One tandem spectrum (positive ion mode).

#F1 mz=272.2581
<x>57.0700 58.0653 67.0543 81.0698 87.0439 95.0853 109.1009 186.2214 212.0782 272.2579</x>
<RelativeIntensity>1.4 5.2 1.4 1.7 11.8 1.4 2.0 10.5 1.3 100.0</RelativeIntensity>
<ion>"C4H9+" "C3H8N+" "C5H7+" "C6H9+" "C4H7O2+" "C7H11+" "C8H13+" "C12H28N+" "" "precursor"</ion>
Annotation?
Composition C16H34NO2+; not identified further. Eluted at 286 s.

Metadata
Source given for the study: built environment
Acquired on: Q Exactive
Preparation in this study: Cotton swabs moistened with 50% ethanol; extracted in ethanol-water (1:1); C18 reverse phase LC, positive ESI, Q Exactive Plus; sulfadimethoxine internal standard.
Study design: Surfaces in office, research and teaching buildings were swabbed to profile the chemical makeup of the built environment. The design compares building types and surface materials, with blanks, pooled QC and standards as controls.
Sample: material: linoleum surface swab; surface location: floor_addIfOfficeOrLab; setting: office building; method: C18 positive ESI Q Exactive Plus; extract: 50% ethanol
Study: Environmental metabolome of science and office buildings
